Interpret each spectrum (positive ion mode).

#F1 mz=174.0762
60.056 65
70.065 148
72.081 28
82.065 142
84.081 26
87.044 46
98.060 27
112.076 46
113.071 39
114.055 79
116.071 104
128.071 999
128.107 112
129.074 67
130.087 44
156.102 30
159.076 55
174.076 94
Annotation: C7H12NO4+; most likely C7H11NO4 as [M+H]+. No structure assigned. Class: Carboxylic acids and derivatives. Estimated probability 0.96. Retention time: 19 s.
Structure candidates for C7H11NO4 [M+H]+, most likely first: 2,6-Piperidinedicarboxylic acid, O=C(O)C1CCCC(C(=O)O)N1 0.14; none of these 0.86
Assigned peaks: 70.065 C4H8N+; 82.065 C5H8N+ loss of C2H4O4; 87.044 C4H7O2+ loss of C3H5NO2; 112.076 C6H10NO+ loss of CH2O3; 114.055 C5H8NO2+ loss of C2H4O2; 116.071 C5H10NO2+ loss of C2H2O2; 128.071 C6H10NO2+ loss of CH2O2; 130.087 C6H12NO2+ loss of CO2; 174.076 precursor

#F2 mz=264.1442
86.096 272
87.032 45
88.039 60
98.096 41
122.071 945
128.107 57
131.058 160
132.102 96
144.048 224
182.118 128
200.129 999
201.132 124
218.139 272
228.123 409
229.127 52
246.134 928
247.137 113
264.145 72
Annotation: C11H22NO6+; most likely C11H21NO6 as [M+H]+. No structure assigned. Estimated probability 0.98. Retention time: 23 s.
Structure candidates for C11H21NO6 [M+H]+, most likely first: CC(C)CC(NCC(=O)C(O)C(O)CO)C(=O)O 0.19; CC(C)CC(NCC1(O)OCC(O)C1O)C(=O)O (in silico) 0.06; none of these 0.75
Assigned peaks: 86.096 C5H12N+; 88.039 C3H6NO2+; 98.096 C6H12N+; 128.107 C7H14NO+; 132.102 C6H14NO2+; 182.118 C10H16NO2+ loss of CH6O4; 200.129 C10H18NO3+ loss of CH2O2 + H2O; 218.139 C10H20NO4+ loss of CH2O2; 228.123 C11H18NO4+ loss of 2 H2O; 246.134 C11H20NO5+ loss of H2O; 264.145 precursor

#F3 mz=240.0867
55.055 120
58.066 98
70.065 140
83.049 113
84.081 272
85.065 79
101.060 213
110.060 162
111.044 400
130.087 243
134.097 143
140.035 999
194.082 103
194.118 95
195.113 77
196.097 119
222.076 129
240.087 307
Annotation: C11H14NO5+; most likely C11H13NO5 as [M+H]+. No structure assigned. Estimated probability 0.91. Retention time: 24 s.
Assigned peaks: 55.055 C4H7+; 58.066 C3H8N+; 70.065 C4H8N+; 83.049 C5H7O+; 84.081 C5H10N+; 85.065 C5H9O+; 101.060 C5H9O2+; 110.060 C6H8NO+; 111.044 C6H7O2+; 134.097 C9H12N+; 140.035 C6H6NO3+; 194.082 C10H12NO3+ loss of CH2O2; 196.097 C10H14NO3+ loss of CO2; 222.076 C11H12NO4+ loss of H2O; 240.087 precursor

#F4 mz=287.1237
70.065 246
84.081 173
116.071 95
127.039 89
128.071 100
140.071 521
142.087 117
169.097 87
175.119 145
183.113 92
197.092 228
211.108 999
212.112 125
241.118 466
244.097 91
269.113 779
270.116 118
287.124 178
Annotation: C12H19N2O6+; most likely C12H18N2O6 as [M+H]+. No structure assigned. Estimated probability 0.81. Retention time: 25 s.
Assigned peaks: 70.065 C4H8N+; 84.081 C5H10N+; 116.071 C5H10NO2+; 127.039 C6H7O3+; 128.071 C6H10NO2+; 140.071 C7H10NO2+; 142.087 C7H12NO2+; 169.097 C8H13N2O2+; 183.113 C9H15N2O2+; 197.092 C9H13N2O3+ loss of C3H6O3; 211.108 C10H15N2O3+ loss of C2H4O3; 241.118 C11H17N2O4+ loss of CH2O2; 269.113 C12H17N2O5+ loss of H2O; 287.124 precursor

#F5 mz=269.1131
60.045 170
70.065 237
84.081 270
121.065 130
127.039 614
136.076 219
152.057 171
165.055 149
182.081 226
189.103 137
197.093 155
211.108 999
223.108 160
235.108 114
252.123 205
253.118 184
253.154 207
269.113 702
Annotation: Composition C12H17N2O5+; not identified further. Estimated probability 1.00. Retention time: 26 s.
Assigned peaks: 60.045 C2H6NO+; 70.065 C4H8N+; 84.081 C5H10N+; 121.065 C8H9O+; 127.039 C6H7O3+; 136.076 C8H10NO+; 165.055 C9H9O3+; 182.081 C9H12NO3+ loss of C3H5NO2; 189.103 C11H13N2O+ loss of CH4O4; 197.093 C9H13N2O3+ loss of C3H4O2; 211.108 C10H15N2O3+ loss of C2H2O2; 223.108 C11H15N2O3+ loss of CH2O2; 269.113 precursor

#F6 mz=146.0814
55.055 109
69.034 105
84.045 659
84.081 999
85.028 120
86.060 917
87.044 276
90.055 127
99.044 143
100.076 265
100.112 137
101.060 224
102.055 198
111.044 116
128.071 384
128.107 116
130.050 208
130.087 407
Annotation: C6H12NO3+; most likely C6H11NO3 as [M+H]+. No structure assigned. Estimated probability 0.87. Retention time: 26 s.
Assigned peaks: 55.055 C4H7+ loss of C2H5NO3; 69.034 C4H5O+ loss of C2H7NO2; 84.045 C4H6NO+ loss of C2H6O2; 84.081 C5H10N+ loss of CH2O3; 85.028 C4H5O2+ loss of C2H7NO; 86.060 C4H8NO+ loss of C2H4O2; 87.044 C4H7O2+ loss of C2H5NO; 90.055 C3H8NO2+ loss of C3H4O; 99.044 C5H7O2+ loss of CH5NO; 100.076 C5H10NO+ loss of CH2O2; 101.060 C5H9O2+ loss of CH3NO; 102.055 C4H8NO2+ loss of C2H4O; 111.044 C6H7O2+ loss of H2O + NH3; 128.071 C6H10NO2+ loss of H2O; 130.050 C5H8NO3+ loss of CH4

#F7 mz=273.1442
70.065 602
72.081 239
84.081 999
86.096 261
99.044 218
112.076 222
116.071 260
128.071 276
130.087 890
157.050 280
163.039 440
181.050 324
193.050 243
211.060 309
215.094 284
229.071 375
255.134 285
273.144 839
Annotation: C12H21N2O5+; most likely C12H20N2O5 as [M+H]+. No structure assigned. Estimated probability 0.73. Retention time: 27 s.
Assigned peaks: 70.065 C4H8N+; 72.081 C4H10N+; 84.081 C5H10N+; 86.096 C5H12N+; 99.044 C5H7O2+; 112.076 C6H10NO+; 116.071 C5H10NO2+; 128.071 C6H10NO2+; 130.087 C6H12NO2+; 157.050 C7H9O4+; 163.039 C9H7O3+; 181.050 C9H9O4+ loss of C3H12N2O; 255.134 C12H19N2O4+ loss of H2O; 273.144 precursor

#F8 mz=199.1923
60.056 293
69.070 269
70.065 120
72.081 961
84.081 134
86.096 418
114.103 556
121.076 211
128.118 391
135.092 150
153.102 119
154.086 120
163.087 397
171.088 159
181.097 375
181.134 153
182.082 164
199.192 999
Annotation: C10H23N4+; most likely C10H22N4 as [M+H]+. No structure assigned. Class: Organonitrogen compounds. Estimated probability 0.95. Retention time: 28 s.
Structure candidates for C10H22N4 [M+H]+, most likely first: 1-(4-aminobutyl)-2-(3-methylbut-2-enyl)guanidine, CC(C)=CCNC(=N)NCCCCN 0.48; none of these 0.52
Assigned peaks: 69.070 C5H9+; 70.065 C4H8N+; 72.081 C4H10N+; 84.081 C5H10N+; 86.096 C5H12N+; 114.103 C5H12N3+ loss of C5H11N; 128.118 C6H14N3+ loss of C4H9N; 199.192 precursor

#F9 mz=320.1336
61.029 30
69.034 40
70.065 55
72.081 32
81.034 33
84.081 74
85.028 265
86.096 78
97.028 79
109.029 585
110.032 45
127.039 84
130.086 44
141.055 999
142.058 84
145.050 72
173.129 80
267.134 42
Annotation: C13H22NO8+; most likely C13H18O8 as [M+NH4]+. No structure assigned. Estimated probability 0.97. Retention time: 28 s.
Structure candidates for C13H18O8 [M+NH4]+, most likely first: Methoxybenzenediol + O-Hex, COc1cc(O)ccc1OC1OC(CO)C(O)C(O)C1O 0.26; COc1cc(O)cc(OC2OC(CO)C(O)C(O)C2O)c1 0.13; Tachioside, COc1cc(OC2OC(CO)C(O)C(O)C2O)ccc1O 0.12; COc1ccc(O)c(OC2OC(CO)C(O)C(O)C2O)c1 0.07; COc1c(O)cccc1OC1OC(CO)C(O)C(O)C1O 0.06; none of these 0.36
Assigned peaks: 69.034 C4H5O+; 85.028 C4H5O2+; 97.028 C5H5O2+; 109.029 C6H5O2+; 127.039 C6H7O3+; 141.055 C7H9O3+; 145.050 C6H9O4+

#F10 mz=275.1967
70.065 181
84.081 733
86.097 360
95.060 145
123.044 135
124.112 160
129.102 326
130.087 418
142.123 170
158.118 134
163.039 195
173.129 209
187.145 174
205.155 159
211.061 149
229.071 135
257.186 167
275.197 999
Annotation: C13H27N2O4+; most likely C13H26N2O4 as [M+H]+. No structure assigned. Estimated probability 0.84. Retention time: 31 s.
Assigned peaks: 70.065 C4H8N+; 84.081 C5H10N+; 86.097 C5H12N+; 95.060 C5H7N2+; 123.044 C7H7O2+; 124.112 C8H14N+; 129.102 C6H13N2O+; 130.087 C6H12NO2+; 142.123 C8H16NO+; 158.118 C8H16NO2+; 173.129 C8H17N2O2+; 187.145 C9H19N2O2+ loss of C4H8O2; 205.155 C9H21N2O3+ loss of C4H6O; 257.186 C13H25N2O3+ loss of H2O; 275.197 precursor

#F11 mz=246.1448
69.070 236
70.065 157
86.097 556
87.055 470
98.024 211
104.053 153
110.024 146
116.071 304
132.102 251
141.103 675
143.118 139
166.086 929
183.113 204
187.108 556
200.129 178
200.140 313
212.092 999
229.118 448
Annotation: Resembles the [M+H]+ spectrum of aspartylleucine (CC(C)CC(NC(=O)C(N)CC(=O)O)C(=O)O, m/z 247.1288); the precursor differs by +HN -O. So [M+H]+ of C10H19N3O4. Treat the relationship as a lead only. Retention time: 33 s.
Assigned peaks: 69.070 C5H9+; 70.065 C4H8N+; 86.097 C5H12N+; 87.055 C3H7N2O+; 98.024 C4H4NO2+; 110.024 C5H4NO2+; 116.071 C5H10NO2+; 132.102 C6H14NO2+; 141.103 C7H13N2O+; 143.118 C7H15N2O+; 166.086 C9H12NO2+ loss of CH8N2O2; 183.113 C9H15N2O2+ loss of CH5NO2; 187.108 C8H15N2O3+ loss of C2H5NO; 200.140 C9H18N3O2+ loss of CH2O2; 229.118 C10H17N2O4+ loss of NH3

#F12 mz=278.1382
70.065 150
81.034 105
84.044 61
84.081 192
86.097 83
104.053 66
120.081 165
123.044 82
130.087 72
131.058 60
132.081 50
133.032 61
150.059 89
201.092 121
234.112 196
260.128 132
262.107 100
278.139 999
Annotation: Best ion formula, uncertain: C15H20NO4+. Estimated probability 0.78. Retention time: 33 s.
Assigned peaks: 70.065 C4H8N+; 81.034 C5H5O+; 84.044 C4H6NO+; 84.081 C5H10N+; 86.097 C5H12N+; 120.081 C8H10N+; 123.044 C7H7O2+; 130.087 C6H12NO2+; 132.081 C9H10N+; 201.092 C13H13O2+ loss of C2H7NO2; 234.112 C13H16NO3+ loss of C2H4O; 260.128 C15H18NO3+ loss of H2O; 262.107 C14H16NO4+ loss of CH4; 278.139 precursor

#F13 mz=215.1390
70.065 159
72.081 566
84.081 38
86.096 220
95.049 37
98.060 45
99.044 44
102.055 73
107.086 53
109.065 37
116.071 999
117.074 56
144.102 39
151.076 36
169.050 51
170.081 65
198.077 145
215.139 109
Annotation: Composition C10H19N2O3+; not identified further. Class: Carboxylic acids and derivatives. Estimated probability 1.00. Retention time: 35 s.
Assigned peaks: 70.065 C4H8N+; 72.081 C4H10N+; 86.096 C5H12N+; 98.060 C5H8NO+; 99.044 C5H7O2+; 102.055 C4H8NO2+; 107.086 C8H11+; 116.071 C5H10NO2+ loss of C5H9NO; 170.081 C8H12NO3+ loss of C2H7N; 215.139 precursor

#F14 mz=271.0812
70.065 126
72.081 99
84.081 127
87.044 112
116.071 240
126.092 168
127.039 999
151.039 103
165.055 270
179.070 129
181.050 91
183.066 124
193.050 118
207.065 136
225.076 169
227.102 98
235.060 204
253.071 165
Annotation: Best formula C12H14O7 as [M+H]+; not identified further. Retention time: 37 s.
Assigned peaks: 87.044 C4H7O2+; 127.039 C6H7O3+; 151.039 C8H7O3+; 165.055 C9H9O3+; 179.070 C10H11O3+ loss of C2H4O4; 181.050 C9H9O4+ loss of C3H6O3; 183.066 C9H11O4+ loss of C3H4O3; 193.050 C10H9O4+ loss of C2H6O3; 207.065 C11H11O4+ loss of CH2O2 + H2O; 225.076 C11H13O5+ loss of CH2O2; 235.060 C12H11O5+ loss of 2 H2O; 253.071 C12H13O6+ loss of H2O

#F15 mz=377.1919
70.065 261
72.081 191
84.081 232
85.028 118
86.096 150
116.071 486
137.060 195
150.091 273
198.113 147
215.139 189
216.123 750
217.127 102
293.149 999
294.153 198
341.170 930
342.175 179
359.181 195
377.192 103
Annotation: C16H29N2O8+; most likely C16H28N2O8 as [M+H]+. No structure assigned. Estimated probability 0.88. Retention time: 39 s.
Structure candidates for C16H28N2O8 [M+H]+, most likely first: CC(C)C(NCC(=O)C(O)C(O)C(O)CO)C(=O)N1CCCC1C(=O)O (in silico) 0.09; CC(C)C(NCC1(O)OC(CO)C(O)C1O)C(=O)N1CCCC1C(=O)O (in silico) 0.05; none of these 0.86
Assigned peaks: 70.065 C4H8N+; 72.081 C4H10N+; 84.081 C5H10N+; 85.028 C4H5O2+; 86.096 C5H12N+; 116.071 C5H10NO2+; 137.060 C8H9O2+; 150.091 C9H12NO+; 198.113 C10H16NO3+; 215.139 C10H19N2O3+; 216.123 C10H18NO4+; 293.149 C15H21N2O4+ loss of CH8O4; 341.170 C16H25N2O6+ loss of 2 H2O; 359.181 C16H27N2O7+ loss of H2O; 377.192 precursor

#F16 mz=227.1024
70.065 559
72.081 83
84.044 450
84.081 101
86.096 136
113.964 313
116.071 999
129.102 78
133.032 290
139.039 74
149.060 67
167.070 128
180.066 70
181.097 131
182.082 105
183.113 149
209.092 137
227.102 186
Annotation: C10H15N2O4+; most likely C10H14N2O4 as [M+H]+. No structure assigned. Estimated probability 0.80. Retention time: 40 s.
Structure candidates for C10H14N2O4 [M+H]+, most likely first: PyroGlu-Pro, O=C1CCC(C(=O)N2CCCC2C(=O)O)N1 0.19; O=C(O)C1CCC(=O)N1C(=O)C1CCCN1 0.06; none of these 0.75
Assigned peaks: 70.065 C4H8N+; 72.081 C4H10N+; 84.044 C4H6NO+; 84.081 C5H10N+; 86.096 C5H12N+; 116.071 C5H10NO2+; 129.102 C6H13N2O+ loss of C4H2O3; 139.039 C7H7O3+ loss of C3H8N2O; 149.060 C9H9O2+ loss of CH6N2O2; 167.070 C9H11O3+ loss of CH4N2O; 180.066 C9H10NO3+ loss of CH5NO; 181.097 C9H13N2O2+ loss of CH2O2; 182.082 C9H12NO3+ loss of CH3NO; 183.113 C9H15N2O2+ loss of CO2; 209.092 C10H13N2O3+ loss of H2O; 227.102 precursor

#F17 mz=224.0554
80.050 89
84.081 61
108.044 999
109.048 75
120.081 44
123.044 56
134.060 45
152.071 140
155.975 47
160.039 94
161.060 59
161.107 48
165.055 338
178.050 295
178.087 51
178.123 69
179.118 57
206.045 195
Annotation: Composition C10H10NO5+; not identified further. Estimated probability 0.98. Retention time: 43 s.
Structure candidates for C10H9NO5 [M+H]+, most likely first: O=Cc1ccc2n1C(CC(=O)O)C(=O)OC2 (in silico) 0.10; O=C1C=CC(=NC(CC(=O)O)C(=O)O)C=C1 (in silico) 0.03; none of these 0.87
Assigned peaks: 80.050 C5H6N+; 108.044 C6H6NO+; 123.044 C7H7O2+; 134.060 C8H8NO+ loss of C2H2O4; 152.071 C8H10NO2+ loss of C2O3; 160.039 C9H6NO2+ loss of CH2O2 + H2O; 165.055 C9H9O3+ loss of CHNO2; 178.050 C9H8NO3+ loss of CH2O2; 206.045 C10H8NO4+ loss of H2O

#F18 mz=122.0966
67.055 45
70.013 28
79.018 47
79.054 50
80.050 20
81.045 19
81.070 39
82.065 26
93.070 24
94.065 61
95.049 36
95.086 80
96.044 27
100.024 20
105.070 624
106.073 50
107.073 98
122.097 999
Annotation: Composition C8H12N+; not identified further. Estimated probability 1.00. Retention time: 45 s.
Assigned peaks: 67.055 C5H7+ loss of C3H5N; 79.054 C6H7+ loss of C2H5N; 81.070 C6H9+ loss of C2H3N; 82.065 C5H8N+ loss of C3H4; 94.065 C6H8N+ loss of C2H4; 95.086 C7H11+ loss of HCN; 105.070 C8H9+ loss of NH3; 122.097 precursor

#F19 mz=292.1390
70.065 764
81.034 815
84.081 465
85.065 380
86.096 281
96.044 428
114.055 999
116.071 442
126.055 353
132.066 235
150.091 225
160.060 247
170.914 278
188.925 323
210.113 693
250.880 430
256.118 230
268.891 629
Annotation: C12H22NO7+; most likely C12H21NO7 as [M+H]+. No structure assigned. Estimated probability 0.84. Retention time: 48 s.
Assigned peaks: 70.065 C4H8N+; 81.034 C5H5O+; 84.081 C5H10N+; 85.065 C5H9O+; 86.096 C5H12N+; 96.044 C5H6NO+; 114.055 C5H8NO2+; 116.071 C5H10NO2+; 126.055 C6H8NO2+; 132.066 C5H10NO3+; 150.091 C9H12NO+; 160.060 C6H10NO4+; 210.113 C11H16NO3+ loss of CH6O4; 256.118 C12H18NO5+ loss of 2 H2O

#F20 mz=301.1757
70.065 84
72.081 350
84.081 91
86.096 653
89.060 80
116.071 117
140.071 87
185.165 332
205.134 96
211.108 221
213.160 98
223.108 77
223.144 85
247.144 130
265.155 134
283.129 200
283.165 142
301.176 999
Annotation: Composition C14H25N2O5+; not identified further. Estimated probability 0.98. Retention time: 49 s.
Assigned peaks: 70.065 C4H8N+; 72.081 C4H10N+; 84.081 C5H10N+; 86.096 C5H12N+; 89.060 C4H9O2+; 116.071 C5H10NO2+; 140.071 C7H10NO2+; 185.165 C10H21N2O+; 205.134 C12H17N2O+ loss of C2H8O4; 211.108 C10H15N2O3+ loss of C4H10O2; 213.160 C11H21N2O2+ loss of C3H4O3; 223.108 C11H15N2O3+ loss of C3H10O2; 223.144 C12H19N2O2+ loss of C2H6O3; 247.144 C14H19N2O2+ loss of 3 H2O; 265.155 C14H21N2O3+ loss of 2 H2O; 283.165 C14H23N2O4+ loss of H2O; 301.176 precursor

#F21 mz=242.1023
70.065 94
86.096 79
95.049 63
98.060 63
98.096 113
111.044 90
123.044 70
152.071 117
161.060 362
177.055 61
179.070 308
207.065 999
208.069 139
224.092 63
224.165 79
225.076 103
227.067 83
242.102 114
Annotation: C11H16NO5+; most likely C11H12O5 as [M+NH4]+. No structure assigned. Estimated probability 0.90. Retention time: 49 s.
Structure candidates for C11H12O5 [M+NH4]+, most likely first: 5-(3,4-dihydroxyphenyl)-4-oxopentanoic acid, O=C(O)CCC(=O)Cc1ccc(O)c(O)c1 0.12; O=C1CCC(Cc2cc(O)c(O)c(O)c2)O1 0.04; none of these 0.84
Assigned peaks: 95.049 C6H7O+; 111.044 C6H7O2+; 123.044 C7H7O2+; 152.071 C8H10NO2+ loss of C3H6O3; 161.060 C10H9O2+ loss of CH7NO3; 177.055 C10H9O3+ loss of CH7NO2; 179.070 C10H11O3+ loss of CH5NO2; 207.065 C11H11O4+ loss of H2O + NH3; 224.092 C11H14NO4+ loss of H2O; 225.076 C11H13O5+ loss of NH3; 242.102 precursor

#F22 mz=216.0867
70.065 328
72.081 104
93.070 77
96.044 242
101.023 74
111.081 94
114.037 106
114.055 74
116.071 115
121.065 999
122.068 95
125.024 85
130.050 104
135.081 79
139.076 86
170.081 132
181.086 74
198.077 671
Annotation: Composition C9H14NO5+; not identified further. Estimated probability 1.00. Retention time: 49 s.
Assigned peaks: 70.065 C4H8N+; 72.081 C4H10N+; 93.070 C7H9+; 96.044 C5H6NO+; 101.023 C4H5O3+; 111.081 C7H11O+; 114.055 C5H8NO2+; 116.071 C5H10NO2+; 121.065 C8H9O+ loss of CH5NO4; 125.024 C6H5O3+ loss of C3H9NO2; 130.050 C5H8NO3+ loss of C4H6O2; 139.076 C8H11O2+ loss of CH3NO3; 170.081 C8H12NO3+ loss of CH2O2; 198.077 C9H12NO4+ loss of H2O

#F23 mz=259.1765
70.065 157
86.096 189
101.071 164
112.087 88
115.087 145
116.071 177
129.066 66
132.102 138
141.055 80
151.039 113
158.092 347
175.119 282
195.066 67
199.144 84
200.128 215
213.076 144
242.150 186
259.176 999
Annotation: Formula C11H22N4O3, ion [M+H]+. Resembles Arg-C5:0 (CCCCC(=O)NC(CCCNC(=N)N)C(=O)O) but not peak for peak; possibly an isomer. Retention time: 50 s.
Assigned peaks: 70.065 C4H8N+; 86.096 C5H12N+; 112.087 C5H10N3+; 115.087 C5H11N2O+; 116.071 C5H10NO2+; 158.092 C6H12N3O2+; 175.119 C6H15N4O2+ loss of C5H8O; 199.144 C10H19N2O2+ loss of CH4N2O; 200.128 C10H18NO3+ loss of CH5N3; 242.150 C11H20N3O3+ loss of NH3; 259.176 precursor

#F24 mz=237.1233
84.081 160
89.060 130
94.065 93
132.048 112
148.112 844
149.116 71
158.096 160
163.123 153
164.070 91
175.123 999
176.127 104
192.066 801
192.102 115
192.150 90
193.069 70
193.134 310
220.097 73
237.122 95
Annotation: Composition C12H17N2O3+; not identified further. Estimated probability 0.98. Retention time: 50 s.
Structure candidates for C12H18N2O4 [M+H-H2O]+, most likely first: pyrraline, NC(CCCCn1c(C=O)ccc1CO)C(=O)O 0.15; none of these 0.85
Assigned peaks: 84.081 C5H10N+; 94.065 C6H8N+; 148.112 C10H14N+ loss of C2H3NO3; 158.096 C11H12N+ loss of CH5NO3; 163.123 C10H15N2+ loss of C2H2O3; 164.070 C9H10NO2+ loss of C3H7NO; 175.123 C11H15N2+ loss of CH2O3; 192.066 C10H10NO3+ loss of C2H7N; 192.102 C11H14NO2+ loss of CH3NO; 193.134 C11H17N2O+ loss of CO2; 220.097 C12H14NO3+ loss of NH3; 237.122 precursor

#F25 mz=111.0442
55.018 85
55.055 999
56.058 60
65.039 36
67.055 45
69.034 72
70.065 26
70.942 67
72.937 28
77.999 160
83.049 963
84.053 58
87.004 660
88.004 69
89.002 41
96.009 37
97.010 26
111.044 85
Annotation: Composition C6H7O2+; not identified further. Possibly formed in the source. Estimated probability 0.96. Retention time: 51 s.
Assigned peaks: 55.018 C3H3O+ loss of C3H4O; 55.055 C4H7+ loss of C2O2; 67.055 C5H7+ loss of CO2; 69.034 C4H5O+ loss of C2H2O; 83.049 C5H7O+ loss of CO; 111.044 precursor

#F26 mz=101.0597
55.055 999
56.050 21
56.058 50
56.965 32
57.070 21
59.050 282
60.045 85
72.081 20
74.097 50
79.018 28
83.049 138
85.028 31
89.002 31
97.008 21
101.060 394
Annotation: Composition C5H9O2+; not identified further. Possibly formed in the source. Estimated probability 1.00. Retention time: 51 s.
Assigned peaks: 55.055 C4H7+ loss of CH2O2; 59.050 C3H7O+ loss of C2H2O; 83.049 C5H7O+ loss of H2O; 101.060 precursor

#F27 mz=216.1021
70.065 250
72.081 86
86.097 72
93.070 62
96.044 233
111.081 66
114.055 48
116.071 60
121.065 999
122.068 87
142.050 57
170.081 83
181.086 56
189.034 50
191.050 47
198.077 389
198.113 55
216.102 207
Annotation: Composition C13H14NO2+; not identified further. Estimated probability 0.98. Retention time: 53 s.
Assigned peaks: 70.065 C4H8N+; 93.070 C7H9+; 96.044 C5H6NO+; 111.081 C7H11O+; 114.055 C5H8NO2+; 116.071 C5H10NO2+; 121.065 C8H9O+ loss of C5H5NO; 216.102 precursor

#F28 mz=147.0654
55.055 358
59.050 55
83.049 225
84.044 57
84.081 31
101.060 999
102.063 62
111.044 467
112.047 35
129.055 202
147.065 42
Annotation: adipic acid, C6H10O4, [M+H]+, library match (level 2). SMILES O=C(O)CCCCC(=O)O. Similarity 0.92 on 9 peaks. Retention time: 53 s.
Assigned peaks: 55.055 C4H7+ loss of C2H4O4; 59.050 C3H7O+ loss of C3H4O3; 83.049 C5H7O+ loss of CH2O2 + H2O; 101.060 C5H9O2+ loss of CH2O2; 111.044 C6H7O2+ loss of 2 H2O; 129.055 C6H9O3+ loss of H2O; 147.065 precursor

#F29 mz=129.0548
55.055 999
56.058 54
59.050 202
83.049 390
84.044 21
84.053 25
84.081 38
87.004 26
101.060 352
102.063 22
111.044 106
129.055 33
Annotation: Composition C6H9O3+; not identified further. Class: Lactones. Possibly formed in the source. Estimated probability 1.00. Retention time: 54 s.
Assigned peaks: 55.055 C4H7+ loss of C2H2O3; 59.050 C3H7O+ loss of C3H2O2; 83.049 C5H7O+ loss of CH2O2; 101.060 C5H9O2+ loss of CO; 111.044 C6H7O2+ loss of H2O; 129.055 precursor

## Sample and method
Organism or sample type: Homo sapiens
Instrument: Q Exactive
Study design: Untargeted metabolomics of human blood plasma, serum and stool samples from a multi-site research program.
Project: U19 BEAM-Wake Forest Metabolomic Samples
